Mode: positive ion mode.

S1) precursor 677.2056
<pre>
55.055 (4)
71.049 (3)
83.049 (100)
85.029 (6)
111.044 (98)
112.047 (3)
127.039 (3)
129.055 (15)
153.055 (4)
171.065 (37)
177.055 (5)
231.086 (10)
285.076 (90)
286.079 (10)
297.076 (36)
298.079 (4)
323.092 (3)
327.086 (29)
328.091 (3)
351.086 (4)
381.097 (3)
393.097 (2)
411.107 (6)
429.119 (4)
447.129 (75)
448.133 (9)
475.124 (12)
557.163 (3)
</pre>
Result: Ion C32H37O16+, likely [M+H]+ of C32H36O16; structure open. Likely class: Flavonoids. Confidence 0.98. tR 4.1 min.
Peak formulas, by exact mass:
83.049 C5H7O+
85.029 C4H5O2+
111.044 C6H7O2+
129.055 C6H9O3+
171.065 C8H11O4+
177.055 C10H9O3+
231.086 C10H15O6+
285.076 C16H13O5+
297.076 C17H13O5+
327.086 C18H15O6+
411.107 C22H19O8+
429.119 C22H21O9+
447.129 C22H23O10+
475.124 C23H23O11+

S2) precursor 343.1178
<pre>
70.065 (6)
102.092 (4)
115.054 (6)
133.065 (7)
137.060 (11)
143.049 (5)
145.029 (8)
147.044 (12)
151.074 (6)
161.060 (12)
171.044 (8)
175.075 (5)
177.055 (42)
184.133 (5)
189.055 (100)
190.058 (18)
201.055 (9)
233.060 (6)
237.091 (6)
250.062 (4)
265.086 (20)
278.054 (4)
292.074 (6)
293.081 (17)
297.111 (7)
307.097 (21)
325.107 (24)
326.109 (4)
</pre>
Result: Ion formula C19H19O6+; adduct and structure open. Confidence 1.00. tR 4.0 min.
Peak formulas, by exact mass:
115.054 C9H7+
133.065 C9H9O+
137.060 C8H9O2+
143.049 C10H7O+
145.029 C9H5O2+
147.044 C9H7O2+
161.060 C10H9O2+
171.044 C11H7O2+
175.075 C11H11O2+
177.055 C10H9O3+
189.055 C11H9O3+
201.055 C12H9O3+
233.060 C16H9O2+
237.091 C16H13O2+
265.086 C17H13O3+ loss of C2H6O3
293.081 C18H13O4+ loss of CH6O2
307.097 C19H15O4+ loss of 2 H2O
325.107 C19H17O5+ loss of H2O

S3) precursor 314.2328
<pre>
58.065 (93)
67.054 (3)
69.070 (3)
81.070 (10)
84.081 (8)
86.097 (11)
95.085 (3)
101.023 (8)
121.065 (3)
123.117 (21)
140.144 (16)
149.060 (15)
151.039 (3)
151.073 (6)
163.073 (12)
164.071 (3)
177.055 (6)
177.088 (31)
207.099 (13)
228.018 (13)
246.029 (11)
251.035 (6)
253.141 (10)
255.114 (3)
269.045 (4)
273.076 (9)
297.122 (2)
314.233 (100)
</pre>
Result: Ion formula C17H32NO4+; adduct and structure open. Confidence 0.98. tR 4.0 min.
Peak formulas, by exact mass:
58.065 C3H8N+
81.070 C6H9+
84.081 C5H10N+
86.097 C5H12N+
101.023 C4H5O3+
123.117 C9H15+
140.144 C9H18N+
149.060 C9H9O2+
314.233 precursor

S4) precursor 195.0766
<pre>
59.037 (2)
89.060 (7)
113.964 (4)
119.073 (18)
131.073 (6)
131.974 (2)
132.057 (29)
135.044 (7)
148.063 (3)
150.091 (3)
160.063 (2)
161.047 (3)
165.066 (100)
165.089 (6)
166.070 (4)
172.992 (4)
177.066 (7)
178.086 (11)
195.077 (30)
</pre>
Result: Ion formula C9H11N2O3+; adduct and structure open. Likely class: Benzene and substituted derivatives. Confidence 0.99. tR 0.5 min.
Peak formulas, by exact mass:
119.073 C8H9N+•
135.044 C8H7O2+ loss of CH4N2O
165.066 C8H9N2O2+ loss of CH2O
177.066 C9H9N2O2+ loss of H2O
195.077 precursor

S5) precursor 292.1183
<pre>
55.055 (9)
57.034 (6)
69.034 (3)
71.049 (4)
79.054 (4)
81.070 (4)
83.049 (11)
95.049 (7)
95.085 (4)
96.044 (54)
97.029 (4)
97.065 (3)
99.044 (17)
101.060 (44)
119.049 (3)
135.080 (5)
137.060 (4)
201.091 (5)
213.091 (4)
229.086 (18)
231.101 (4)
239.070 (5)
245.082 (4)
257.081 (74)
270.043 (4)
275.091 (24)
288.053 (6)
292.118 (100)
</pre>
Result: Ion formula C15H18NO5+; adduct and structure open. Confidence 0.98. tR 0.6 min.
Peak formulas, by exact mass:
55.055 C4H7+
57.034 C3H5O+
69.034 C4H5O+
71.049 C4H7O+
79.054 C6H7+
81.070 C6H9+
83.049 C5H7O+
95.049 C6H7O+
95.085 C7H11+
97.029 C5H5O2+
97.065 C6H9O+
99.044 C5H7O2+
101.060 C5H9O2+
119.049 C8H7O+
135.080 C9H11O+
137.060 C8H9O2+
201.091 C13H13O2+ loss of C2H5NO3
213.091 C14H13O2+ loss of CH5NO3
229.086 C14H13O3+ loss of CH5NO2
231.101 C14H15O3+ loss of CH3NO2
239.070 C15H11O3+ loss of 2 H2O + NH3
245.082 C14H13O4+ loss of CH5NO
257.081 C15H13O4+ loss of H2O + NH3
275.091 C15H15O5+ loss of NH3
292.118 precursor

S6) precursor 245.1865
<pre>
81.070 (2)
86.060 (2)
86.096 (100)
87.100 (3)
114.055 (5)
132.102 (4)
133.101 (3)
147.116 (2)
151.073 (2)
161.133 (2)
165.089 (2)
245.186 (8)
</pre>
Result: C12H24N2O3, [M+H]+: Leucylleucine or an isomer (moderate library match). CC(C)CC(N)C(O)=NC(CC(C)C)C(=O)O Alternative with the same formula: H-Leu-Ile-OH (CCC(C)C(NC(=O)C(N)CC(C)C)C(=O)O). Belongs to Organic acids and derivatives / Carboxylic acids and derivatives. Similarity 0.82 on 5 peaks. tR 2.5 min.
Peak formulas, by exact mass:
86.096 C5H12N+
132.102 C6H14NO2+
245.186 precursor

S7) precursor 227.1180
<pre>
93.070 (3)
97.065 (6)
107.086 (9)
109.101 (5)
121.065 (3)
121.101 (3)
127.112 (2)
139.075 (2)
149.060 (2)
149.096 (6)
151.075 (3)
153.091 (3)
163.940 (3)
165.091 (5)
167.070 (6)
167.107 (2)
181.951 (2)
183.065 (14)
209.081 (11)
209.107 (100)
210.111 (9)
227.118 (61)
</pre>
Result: Ion formula C14H15N2O+; adduct and structure open. Confidence 0.96. tR 3.3 min.
Peak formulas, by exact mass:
97.065 C6H9O+
107.086 C8H11+
149.096 C10H13O+ loss of C4H2N2
209.107 C14H13N2+ loss of H2O
227.118 precursor

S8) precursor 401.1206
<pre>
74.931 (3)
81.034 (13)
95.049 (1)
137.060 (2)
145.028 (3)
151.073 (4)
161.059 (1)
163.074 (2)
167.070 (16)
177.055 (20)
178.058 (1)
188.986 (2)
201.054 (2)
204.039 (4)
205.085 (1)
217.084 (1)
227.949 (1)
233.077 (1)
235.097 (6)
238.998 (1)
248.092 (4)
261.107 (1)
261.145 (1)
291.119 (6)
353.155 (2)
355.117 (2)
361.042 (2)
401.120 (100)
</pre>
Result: Ion C19H22NaO8+, likely [M+Na]+ of C19H22O8; structure open. Confidence 0.98. tR 3.5 min.
Ranked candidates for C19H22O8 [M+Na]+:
COc1cc(C(O)C(CO)Oc2c(OC)cc(C=O)cc2OC)ccc1O 11%
COC(=O)c1ccc(OC(CO)C(O)c2ccc(O)c(OC)c2)c(OC)c1 9%
other 80%
Peak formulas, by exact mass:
81.034 C5H5O+
95.049 C6H7O+
137.060 C8H9O2+
145.028 C9H5O2+
151.073 C7H12NaO2+
161.059 C10H9O2+
163.074 C8H12NaO2+
167.070 C9H11O3+
177.055 C10H9O3+
201.054 C12H9O3+
204.039 C9H9NaO4+•
205.085 C10H14NaO3+
217.084 C11H14NaO3+
235.097 C13H15O4+
401.120 precursor

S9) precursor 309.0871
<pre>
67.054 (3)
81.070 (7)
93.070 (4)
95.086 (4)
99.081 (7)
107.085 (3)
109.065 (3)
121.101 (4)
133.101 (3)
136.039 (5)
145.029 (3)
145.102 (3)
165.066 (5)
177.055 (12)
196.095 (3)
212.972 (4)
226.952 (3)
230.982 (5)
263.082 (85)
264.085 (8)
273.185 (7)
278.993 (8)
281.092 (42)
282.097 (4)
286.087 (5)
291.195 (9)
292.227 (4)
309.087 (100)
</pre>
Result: Ion C17H13N2O4+, likely [M+H]+ of C17H12N2O4; structure open. Confidence 0.91. tR 4.0 min.
Ranked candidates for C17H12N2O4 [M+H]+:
Flazin, O=C(O)c1cc2c([nH]c3ccccc32)c(-c2ccc(CO)o2)n1 46%
other 54%
Peak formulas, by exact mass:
136.039 C7H6NO2+
177.055 C10H9O3+
263.082 C16H11N2O2+ loss of CH2O2
281.092 C16H13N2O3+ loss of CO
309.087 precursor

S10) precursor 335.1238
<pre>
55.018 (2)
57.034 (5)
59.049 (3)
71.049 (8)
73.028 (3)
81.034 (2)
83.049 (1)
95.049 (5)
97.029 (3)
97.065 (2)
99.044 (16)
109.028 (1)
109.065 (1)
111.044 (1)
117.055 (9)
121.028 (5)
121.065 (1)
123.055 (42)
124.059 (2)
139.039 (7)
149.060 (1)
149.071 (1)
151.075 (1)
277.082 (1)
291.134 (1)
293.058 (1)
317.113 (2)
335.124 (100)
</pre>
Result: Best formula C16H18N2O6 as [M+H]+; not identified further. tR 0.3 min.
Peak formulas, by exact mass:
55.018 C3H3O+
57.034 C3H5O+
59.049 C3H7O+
71.049 C4H7O+
73.028 C3H5O2+
81.034 C5H5O+
95.049 C6H7O+
97.029 C5H5O2+
97.065 C6H9O+
99.044 C5H7O2+
117.055 C5H9O3+
121.028 C7H5O2+
123.055 C6H7N2O+
139.039 C7H7O3+
317.113 C16H17N2O5+ loss of H2O
335.124 precursor

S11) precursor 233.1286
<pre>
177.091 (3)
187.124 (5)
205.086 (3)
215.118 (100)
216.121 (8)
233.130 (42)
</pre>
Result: Ion formula C13H17N2O2+; adduct and structure open. Confidence 1.00. tR 3.6 min.
Peak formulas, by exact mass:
187.124 C12H15N2+ loss of CH2O2
215.118 C13H15N2O+ loss of H2O
233.130 precursor

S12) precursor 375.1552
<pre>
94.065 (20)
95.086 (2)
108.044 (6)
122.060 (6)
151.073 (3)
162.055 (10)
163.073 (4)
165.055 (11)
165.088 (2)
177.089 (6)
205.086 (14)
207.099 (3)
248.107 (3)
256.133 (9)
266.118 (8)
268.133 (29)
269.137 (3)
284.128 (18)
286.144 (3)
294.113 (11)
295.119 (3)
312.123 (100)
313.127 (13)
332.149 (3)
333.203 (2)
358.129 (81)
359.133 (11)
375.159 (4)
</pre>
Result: Ion formula C19H23N2O6+; adduct and structure open. Confidence 0.98. tR 4.8 min.
Peak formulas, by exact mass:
94.065 C6H8N+
108.044 C6H6NO+
122.060 C7H8NO+
162.055 C9H8NO2+
165.055 C9H9O3+
205.086 C12H13O3+
256.133 C16H18NO2+
266.118 C17H16NO2+
268.133 C17H18NO2+
284.128 C17H18NO3+ loss of C2H5NO3
294.113 C18H16NO3+ loss of CH7NO3
312.123 C18H18NO4+ loss of CH5NO2
358.129 C19H20NO6+ loss of NH3
375.159 precursor

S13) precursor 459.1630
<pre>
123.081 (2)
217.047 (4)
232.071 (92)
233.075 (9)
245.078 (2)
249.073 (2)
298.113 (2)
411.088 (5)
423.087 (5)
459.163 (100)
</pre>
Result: Ion C22H28NaO9+, likely [M+Na]+ of C22H28O9; structure open. Confidence 0.95. tR 3.6 min.
Ranked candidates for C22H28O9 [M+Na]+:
COc1cc(C(O)C(CO)Oc2c(OC)cc(C=CCO)cc2OC)cc(OC)c1O 49%
other 51%
Peak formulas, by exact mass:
217.047 C10H10NaO4+
232.071 C11H13NaO4+•
459.163 precursor

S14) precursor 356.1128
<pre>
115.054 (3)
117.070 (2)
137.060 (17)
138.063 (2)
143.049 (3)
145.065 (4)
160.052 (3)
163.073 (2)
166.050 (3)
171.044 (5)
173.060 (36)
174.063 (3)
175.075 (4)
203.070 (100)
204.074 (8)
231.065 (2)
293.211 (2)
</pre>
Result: [M+H]+ of C19H17NO6; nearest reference COc1cc(C=CC=CC(=O)Nc2ccc(O)cc2C(=O)O)ccc1O, or a close isomer. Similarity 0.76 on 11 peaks. tR 4.5 min.
Peak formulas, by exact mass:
115.054 C9H7+
117.070 C9H9+
143.049 C10H7O+
171.044 C11H7O2+
175.075 C11H11O2+
203.070 C12H11O3+

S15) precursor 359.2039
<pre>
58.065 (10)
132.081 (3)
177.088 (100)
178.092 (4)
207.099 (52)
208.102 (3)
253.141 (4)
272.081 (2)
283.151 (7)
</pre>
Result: Ion formula C14H27N6O5+; adduct and structure open. Likely class: Organonitrogen compounds. Confidence 0.97. tR 4.6 min.
Ranked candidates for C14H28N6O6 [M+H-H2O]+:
COCN(CO)c1nc(N(COC)COC)nc(N(COC)COC)n1 30%
other 70%
Peak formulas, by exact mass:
58.065 C3H8N+
177.088 C7H9N6+
283.151 C11H19N6O3+ loss of C3H8O2

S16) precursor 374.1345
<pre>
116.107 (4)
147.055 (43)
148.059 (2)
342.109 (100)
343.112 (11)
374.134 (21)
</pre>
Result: Level 4: C18H19N3O6 | [M+H]+. tR 3.0 min.
Peak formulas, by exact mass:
147.055 C8H7N2O+
342.109 C17H16N3O5+ loss of CH4O
374.134 precursor

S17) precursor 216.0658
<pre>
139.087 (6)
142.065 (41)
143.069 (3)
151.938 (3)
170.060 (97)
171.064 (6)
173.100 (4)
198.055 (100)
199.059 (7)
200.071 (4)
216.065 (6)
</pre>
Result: Ion C12H10NO3+, likely [M+H]+ of C12H9NO3; structure open. Confidence 0.95. tR 3.6 min.
Peak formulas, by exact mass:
142.065 C10H8N+ loss of C2H2O3
170.060 C11H8NO+ loss of CH2O2
198.055 C12H8NO2+ loss of H2O
216.065 precursor

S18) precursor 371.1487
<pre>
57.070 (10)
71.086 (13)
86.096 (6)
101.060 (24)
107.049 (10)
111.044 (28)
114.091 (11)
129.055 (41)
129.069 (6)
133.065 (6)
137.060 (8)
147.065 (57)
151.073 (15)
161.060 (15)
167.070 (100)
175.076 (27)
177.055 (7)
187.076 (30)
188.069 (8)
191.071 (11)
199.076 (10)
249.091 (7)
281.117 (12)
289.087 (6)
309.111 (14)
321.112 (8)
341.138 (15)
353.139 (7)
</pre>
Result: Tentative composition C21H23O6+. Confidence 0.81. tR 3.8 min.
Peak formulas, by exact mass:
57.070 C4H9+
71.086 C5H11+
101.060 C5H9O2+
107.049 C7H7O+
111.044 C6H7O2+
129.055 C6H9O3+
129.069 C10H9+
133.065 C9H9O+
137.060 C8H9O2+
147.065 C6H11O4+
161.060 C10H9O2+
167.070 C9H11O3+
175.076 C11H11O2+
177.055 C10H9O3+
187.076 C12H11O2+
191.071 C11H11O3+
199.076 C13H11O2+
249.091 C17H13O2+
281.117 C18H17O3+ loss of C3H6O3
289.087 C19H13O3+ loss of C2H10O3
309.111 C19H17O4+ loss of C2H6O2
321.112 C20H17O4+ loss of CH6O2
341.138 C20H21O5+ loss of CH2O
353.139 C21H21O5+ loss of H2O

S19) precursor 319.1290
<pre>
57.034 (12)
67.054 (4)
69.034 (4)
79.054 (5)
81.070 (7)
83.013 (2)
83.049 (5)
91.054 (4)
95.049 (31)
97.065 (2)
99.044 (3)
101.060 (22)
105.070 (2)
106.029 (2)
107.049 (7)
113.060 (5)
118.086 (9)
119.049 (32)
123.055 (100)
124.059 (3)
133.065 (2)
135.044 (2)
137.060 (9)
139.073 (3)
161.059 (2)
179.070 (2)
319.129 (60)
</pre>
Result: Tentative composition C16H19N2O5+. Another ion of the same compound would help confirm this. Confidence 0.66. tR 0.3 min.
Peak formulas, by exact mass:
57.034 C3H5O+
67.054 C5H7+
79.054 C6H7+
81.070 C6H9+
83.049 C5H7O+
91.054 C7H7+
95.049 C6H7O+
101.060 C5H9O2+
107.049 C7H7O+
113.060 C6H9O2+
118.086 C5H12NO2+
119.049 C8H7O+
123.055 C6H7N2O+
137.060 C8H9O2+
319.129 precursor

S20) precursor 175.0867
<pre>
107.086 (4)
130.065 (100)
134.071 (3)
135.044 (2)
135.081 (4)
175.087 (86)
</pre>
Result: Ion C10H11N2O+, likely [M+H]+ of C10H10N2O; structure open. Likely class: Indoles and derivatives. Confidence 0.98. tR 3.3 min.
Ranked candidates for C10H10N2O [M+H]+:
indole-3-acetamide, NC(=O)Cc1c[nH]c2ccccc12 30%
other 70%
Peak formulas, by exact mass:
130.065 C9H8N+ loss of CH3NO
135.081 C9H11O+ loss of CN2
175.087 precursor

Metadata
Mass spectrometer: Q Exactive
Preparation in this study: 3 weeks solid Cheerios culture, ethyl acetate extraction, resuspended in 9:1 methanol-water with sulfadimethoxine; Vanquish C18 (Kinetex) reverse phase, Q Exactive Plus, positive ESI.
Run details: time: 3 weeks; material: fungal culture extract; extract: ethyl acetate; method: C18 reverse phase, positive ESI, Q Exactive; run type: medium control
Data set: Chemical and Genetic Fungal Diversity
Tags: LCMS, ALTERNARIA
